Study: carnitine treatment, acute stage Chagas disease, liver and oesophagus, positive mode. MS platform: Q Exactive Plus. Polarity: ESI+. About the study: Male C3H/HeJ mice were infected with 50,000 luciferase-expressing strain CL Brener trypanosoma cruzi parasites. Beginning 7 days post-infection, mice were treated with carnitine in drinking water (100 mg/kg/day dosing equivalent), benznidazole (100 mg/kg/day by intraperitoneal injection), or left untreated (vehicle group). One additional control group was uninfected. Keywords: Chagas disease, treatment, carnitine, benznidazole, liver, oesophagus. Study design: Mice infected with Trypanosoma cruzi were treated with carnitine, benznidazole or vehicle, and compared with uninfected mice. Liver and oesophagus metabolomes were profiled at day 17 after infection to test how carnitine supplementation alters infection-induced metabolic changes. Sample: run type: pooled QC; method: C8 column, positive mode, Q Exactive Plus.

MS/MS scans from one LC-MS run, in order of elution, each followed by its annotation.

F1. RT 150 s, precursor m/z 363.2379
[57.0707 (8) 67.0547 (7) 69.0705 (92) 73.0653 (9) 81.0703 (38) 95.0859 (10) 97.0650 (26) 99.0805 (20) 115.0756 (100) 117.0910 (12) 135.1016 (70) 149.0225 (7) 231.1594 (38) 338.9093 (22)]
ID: C18H35O7+; most likely C18H34O7 as [M+H]+. No structure assigned. Class: Fatty Acyls. Estimated probability 0.98.
Structure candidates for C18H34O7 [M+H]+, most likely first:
- 0.39 CCC(CO)(COC(=O)CCCCCO)COC(=O)CCCCCO
- 0.04 CCCC(O)CC(=O)OCC(CC)(CO)COC(=O)CC(O)CCC
- 0.03 CCC(O)CCC(=O)OCC(CC)(CO)COC(=O)CCC(O)CC
- 0.54 other

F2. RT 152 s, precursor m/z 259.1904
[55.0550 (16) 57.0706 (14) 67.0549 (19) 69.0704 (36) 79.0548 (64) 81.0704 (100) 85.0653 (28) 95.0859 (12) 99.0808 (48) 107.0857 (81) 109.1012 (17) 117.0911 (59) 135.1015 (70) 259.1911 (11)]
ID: C14H27O4+; most likely C14H26O4 as [M+H]+. No structure assigned. Estimated probability 0.91.

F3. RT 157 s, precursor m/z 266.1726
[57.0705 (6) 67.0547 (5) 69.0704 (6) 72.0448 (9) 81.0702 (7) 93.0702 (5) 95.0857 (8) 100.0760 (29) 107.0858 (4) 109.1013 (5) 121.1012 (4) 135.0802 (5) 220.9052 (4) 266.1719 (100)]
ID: Composition C13H25NNaO3+; not identified further. This ion alone may not settle the call. Estimated probability 0.96.

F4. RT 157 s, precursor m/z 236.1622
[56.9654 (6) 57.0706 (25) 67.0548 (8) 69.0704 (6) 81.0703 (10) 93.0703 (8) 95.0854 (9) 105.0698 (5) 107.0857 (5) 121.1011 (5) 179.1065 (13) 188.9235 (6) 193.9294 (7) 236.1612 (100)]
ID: Composition C12H23NNaO2+; not identified further. This ion alone may not settle the call. Estimated probability 0.97.

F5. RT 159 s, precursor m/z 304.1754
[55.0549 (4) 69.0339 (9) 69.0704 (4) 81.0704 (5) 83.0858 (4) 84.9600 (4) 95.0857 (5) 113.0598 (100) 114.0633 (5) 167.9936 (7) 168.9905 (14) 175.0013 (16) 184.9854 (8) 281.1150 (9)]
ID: Fragments: 113.0598 C6H9O2+, 95.0857 C7H11+, 81.0704 C6H9+, 69.0339 C4H5O+. Composition C14H26NO6+; not identified further. Class: Carboxylic acids and derivatives. Estimated probability 0.98.

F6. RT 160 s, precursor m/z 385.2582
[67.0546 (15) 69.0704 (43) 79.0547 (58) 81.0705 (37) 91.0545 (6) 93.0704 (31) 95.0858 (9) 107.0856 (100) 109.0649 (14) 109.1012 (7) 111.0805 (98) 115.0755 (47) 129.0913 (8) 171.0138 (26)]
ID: Assigned ions: 115.0755 C6H11O2+, 111.0805 C7H11O+, 107.0856 C8H11+, 81.0705 C6H9+, 79.0547 C6H7+, 69.0704 C5H9+. Composition C21H37O6+; not identified further. Estimated probability 0.98.

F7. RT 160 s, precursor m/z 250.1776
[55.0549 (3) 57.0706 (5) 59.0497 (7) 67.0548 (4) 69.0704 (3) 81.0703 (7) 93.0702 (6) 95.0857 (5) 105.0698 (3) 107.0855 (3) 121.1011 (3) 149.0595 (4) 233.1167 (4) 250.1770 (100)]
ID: Composition C13H25NNaO2+; not identified further. This ion alone may not settle the call. Estimated probability 0.97.

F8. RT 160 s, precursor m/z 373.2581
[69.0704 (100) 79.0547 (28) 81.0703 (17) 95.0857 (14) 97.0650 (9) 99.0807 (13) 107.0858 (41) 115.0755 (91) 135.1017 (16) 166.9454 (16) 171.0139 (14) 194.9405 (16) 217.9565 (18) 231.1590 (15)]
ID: C20H37O6+; most likely C20H36O6 as [M+H]+. No structure assigned. Class: Fatty Acyls. Estimated probability 0.90.

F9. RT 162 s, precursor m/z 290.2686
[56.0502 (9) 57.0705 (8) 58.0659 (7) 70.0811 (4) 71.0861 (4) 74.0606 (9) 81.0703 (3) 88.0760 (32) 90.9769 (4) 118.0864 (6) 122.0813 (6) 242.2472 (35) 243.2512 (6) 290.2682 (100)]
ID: Main product ions: 242.2472 C15H32NO+, 88.0760 C4H10NO+, 74.0606 C3H8NO+, 58.0659 C3H8N+, 57.0705 C4H9+, 56.0502 C3H6N+. Composition C16H36NO3+; not identified further. Class: Organonitrogen compounds. Estimated probability 0.99.

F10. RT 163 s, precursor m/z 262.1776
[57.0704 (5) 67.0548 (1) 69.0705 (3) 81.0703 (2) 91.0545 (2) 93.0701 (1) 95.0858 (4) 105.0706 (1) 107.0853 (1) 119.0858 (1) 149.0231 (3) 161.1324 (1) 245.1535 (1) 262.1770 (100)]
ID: Composition C14H25NNaO2+; not identified further. This ion alone may not settle the call. Estimated probability 0.96.

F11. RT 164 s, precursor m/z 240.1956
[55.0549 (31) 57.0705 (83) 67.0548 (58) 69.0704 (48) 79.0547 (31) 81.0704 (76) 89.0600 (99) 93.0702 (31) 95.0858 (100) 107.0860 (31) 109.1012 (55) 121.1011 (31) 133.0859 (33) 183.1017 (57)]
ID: C14H26NO2+; most likely C14H22O2 as [M+NH4]+. No structure assigned. Estimated probability 0.90.

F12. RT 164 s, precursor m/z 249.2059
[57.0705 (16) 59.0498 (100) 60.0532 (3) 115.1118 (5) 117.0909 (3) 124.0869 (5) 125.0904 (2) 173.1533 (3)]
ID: Assigned ions: 115.1118 C7H15O+, 59.0498 C3H7O+, 57.0705 C4H9+. C13H29O4+; most likely C13H28O4 as [M+H]+. No structure assigned. Estimated probability 0.99.
Structure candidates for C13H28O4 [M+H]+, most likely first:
- 0.11 Tri(propylene glycol) butyl ether, CCCCOCC(C)OCC(C)OCC(C)O
- 0.04 2-[2-(2-butoxypropoxy)propoxy]propan-1-ol, CCCCOC(C)COC(C)COC(C)CO
- 0.03 3-[3-(3-butoxypropoxy)propoxy]propan-1-ol, CCCCOCCCOCCCOCCCO
- 0.82 other
